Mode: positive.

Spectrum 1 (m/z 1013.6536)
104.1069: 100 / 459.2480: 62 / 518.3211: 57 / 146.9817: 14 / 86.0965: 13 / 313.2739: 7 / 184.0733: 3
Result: The ion is C48H100N2NaO14P2+. Elutes at 294 s.
Fragment ions: 86.0965: C5H12N+ | 104.1069: C5H14NO+ | 146.9817: C2H5NaO4P+

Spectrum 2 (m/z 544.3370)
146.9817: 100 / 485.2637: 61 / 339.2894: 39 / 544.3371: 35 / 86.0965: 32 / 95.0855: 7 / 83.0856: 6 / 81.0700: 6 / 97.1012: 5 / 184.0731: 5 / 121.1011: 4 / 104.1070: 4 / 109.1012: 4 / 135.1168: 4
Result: The ion is C26H52NNaO7P+. Likely class: Glycerophospholipids. Elutes at 294 s.
Fragment ions: 81.0700: C6H9+ | 83.0856: C6H11+ | 86.0965: C5H12N+ | 95.0855: C7H11+ | 97.1012: C7H13+ | 146.9817: C2H5NaO4P+ | 339.2894: C21H39O3+ | 485.2637: C23H43NaO7P+ loss of C3H9N | 544.3371: precursor

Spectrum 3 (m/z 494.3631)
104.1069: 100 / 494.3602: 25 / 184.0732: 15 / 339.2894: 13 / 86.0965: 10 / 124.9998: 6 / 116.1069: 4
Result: [M+H]+ of LPC O-17:1, C25H52NO6P. Elutes at 297 s.
Fragment ions: 86.0965: C5H12N+ | 104.1069: C5H14NO+ | 124.9998: C2H6O4P+ | 339.2894: C21H39O3+ | 494.3602: precursor

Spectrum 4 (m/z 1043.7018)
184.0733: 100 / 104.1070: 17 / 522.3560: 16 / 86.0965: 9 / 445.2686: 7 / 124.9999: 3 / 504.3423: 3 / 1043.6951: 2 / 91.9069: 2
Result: The ion is C52H105N2O14P2+. Likely class: Glycerophospholipids. Elutes at 297 s.
Fragment ions: 86.0965: C5H12N+ | 104.1070: C5H14NO+ | 1043.6951: precursor

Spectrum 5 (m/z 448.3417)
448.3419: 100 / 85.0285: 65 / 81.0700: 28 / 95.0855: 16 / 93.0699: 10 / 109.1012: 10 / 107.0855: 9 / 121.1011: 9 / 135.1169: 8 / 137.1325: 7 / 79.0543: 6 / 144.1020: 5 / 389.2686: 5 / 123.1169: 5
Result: Fragments are those of a acylcarnitine. Mass fits CAR 20:4, C27H45NO4, as [M+H]+. Elutes at 298 s.
Fragment ions: 79.0543: C6H7+ | 81.0700: C6H9+ | 85.0285: C4H5O2+ | 93.0699: C7H9+ | 95.0855: C7H11+ | 107.0855: C8H11+ | 109.1012: C8H13+ | 121.1011: C9H13+ | 123.1169: C9H15+ | 135.1169: C10H15+ | 137.1325: C10H17+ | 144.1020: C7H14NO2+ | 389.2686: C24H37O4+ loss of C3H9N | 448.3419: precursor

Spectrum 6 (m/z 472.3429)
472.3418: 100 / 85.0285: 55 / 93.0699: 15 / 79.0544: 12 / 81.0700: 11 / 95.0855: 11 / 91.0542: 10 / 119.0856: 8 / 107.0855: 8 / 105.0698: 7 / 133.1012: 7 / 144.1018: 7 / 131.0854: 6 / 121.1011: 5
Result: Tentative: CAR 22:6 (C29H46NO4, [M]+). Compound class: acylcarnitine. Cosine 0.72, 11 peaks. Elutes at 300 s.
Fragment ions: 79.0544: C6H7+ | 81.0700: C6H9+ | 85.0285: C4H5O2+ | 91.0542: C7H7+ | 93.0699: C7H9+ | 95.0855: C7H11+ | 107.0855: C8H11+ | 131.0854: C10H11+ | 144.1018: C7H14NO2+ | 472.3418: precursor

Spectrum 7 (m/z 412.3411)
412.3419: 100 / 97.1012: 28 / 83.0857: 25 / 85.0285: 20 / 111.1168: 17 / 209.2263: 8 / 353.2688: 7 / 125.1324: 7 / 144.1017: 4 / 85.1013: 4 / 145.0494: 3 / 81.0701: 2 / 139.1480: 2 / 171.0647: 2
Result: acylcarnitine; CAR 17:1; C24H45NO4; [M+H]+. Elutes at 303 s.
Fragment ions: 81.0701: C6H9+ | 83.0857: C6H11+ | 85.0285: C4H5O2+ | 85.1013: C6H13+ | 97.1012: C7H13+ | 111.1168: C8H15+ | 125.1324: C9H17+ | 139.1480: C10H19+ | 144.1017: C7H14NO2+ | 145.0494: C6H9O4+ | 171.0647: C8H11O4+ | 209.2263: C15H29+ | 353.2688: C21H37O4+ loss of C3H9N | 412.3419: precursor

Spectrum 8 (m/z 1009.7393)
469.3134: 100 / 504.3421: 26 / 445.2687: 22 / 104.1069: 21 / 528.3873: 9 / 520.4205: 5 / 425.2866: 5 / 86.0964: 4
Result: No annotation. Elutes at 304 s.

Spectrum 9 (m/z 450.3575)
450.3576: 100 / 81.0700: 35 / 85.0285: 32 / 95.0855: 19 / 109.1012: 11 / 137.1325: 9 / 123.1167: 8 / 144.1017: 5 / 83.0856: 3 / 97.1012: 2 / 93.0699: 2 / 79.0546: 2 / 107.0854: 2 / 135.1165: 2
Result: The ion is C27H48NO4+. Likely class: Prenol lipids. Elutes at 305 s.
Fragment ions: 79.0546: C6H7+ | 81.0700: C6H9+ | 83.0856: C6H11+ | 85.0285: C4H5O2+ | 93.0699: C7H9+ | 95.0855: C7H11+ | 97.1012: C7H13+ | 107.0854: C8H11+ | 109.1012: C8H13+ | 123.1167: C9H15+ | 135.1165: C10H15+ | 137.1325: C10H17+ | 144.1017: C7H14NO2+ | 450.3576: precursor

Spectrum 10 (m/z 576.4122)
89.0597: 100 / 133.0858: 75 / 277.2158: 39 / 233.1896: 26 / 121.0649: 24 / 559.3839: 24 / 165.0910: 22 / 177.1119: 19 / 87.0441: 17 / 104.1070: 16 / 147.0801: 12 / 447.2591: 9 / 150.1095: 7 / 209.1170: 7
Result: The ion is C30H58NO9+. Elutes at 311 s.
Fragment ions: 87.0441: C4H7O2+ | 89.0597: C4H9O2+ | 121.0649: C8H9O+ | 133.0858: C6H13O3+ | 147.0801: C10H11O+ | 165.0910: C10H13O2+ | 177.1119: C8H17O4+ | 209.1170: C12H17O3+ | 233.1896: C16H25O+ | 277.2158: C18H29O2+ | 447.2591: C22H39O9+ | 559.3839: C30H55O9+ loss of NH3

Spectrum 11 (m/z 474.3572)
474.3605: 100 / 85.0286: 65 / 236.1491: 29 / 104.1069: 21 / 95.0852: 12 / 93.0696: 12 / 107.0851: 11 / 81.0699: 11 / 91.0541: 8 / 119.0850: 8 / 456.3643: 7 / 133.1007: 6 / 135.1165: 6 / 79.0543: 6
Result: The ion is C29H48NO4+. Likely class: Fatty Acyls. Elutes at 312 s.
Fragment ions: 79.0543: C6H7+ | 81.0699: C6H9+ | 85.0286: C4H5O2+ | 91.0541: C7H7+ | 93.0696: C7H9+ | 95.0852: C7H11+ | 104.1069: C5H14NO+ | 107.0851: C8H11+ | 119.0850: C9H11+ | 133.1007: C10H13+ | 135.1165: C10H15+ | 474.3605: precursor

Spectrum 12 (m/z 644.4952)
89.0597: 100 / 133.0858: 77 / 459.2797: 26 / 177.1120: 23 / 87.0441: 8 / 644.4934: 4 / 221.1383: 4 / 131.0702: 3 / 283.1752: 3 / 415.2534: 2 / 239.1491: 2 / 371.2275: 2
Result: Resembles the [M+NH4]+ spectrum of Polidocanol (CCCCCCCCCCCCOCCOCCOCCOCCOCCOCCOCCOCCOCCO, m/z 600.4681); the precursor differs by +C2H4O. So [M+NH4]+ of C32H66O11. Treat the relationship as a lead only. Elutes at 313 s.
Fragment ions: 87.0441: C4H7O2+ | 89.0597: C4H9O2+ | 131.0702: C6H11O3+ | 133.0858: C6H13O3+ | 177.1120: C8H17O4+ | 221.1383: C10H21O5+ | 239.1491: C10H23O6+ | 283.1752: C12H27O7+ | 371.2275: C16H35O9+ | 415.2534: C18H39O10+ | 459.2797: C20H43O11+ | 644.4934: precursor

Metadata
Sample origin: Tunicata
Acquired on: 6545 Q-TOF LC/MS
Preparation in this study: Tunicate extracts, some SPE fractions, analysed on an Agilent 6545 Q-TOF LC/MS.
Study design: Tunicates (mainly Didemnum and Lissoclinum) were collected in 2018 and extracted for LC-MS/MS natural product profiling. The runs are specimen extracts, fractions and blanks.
Material: tunicate
Method: Agilent 6545 Q-TOF LC/MS
Project: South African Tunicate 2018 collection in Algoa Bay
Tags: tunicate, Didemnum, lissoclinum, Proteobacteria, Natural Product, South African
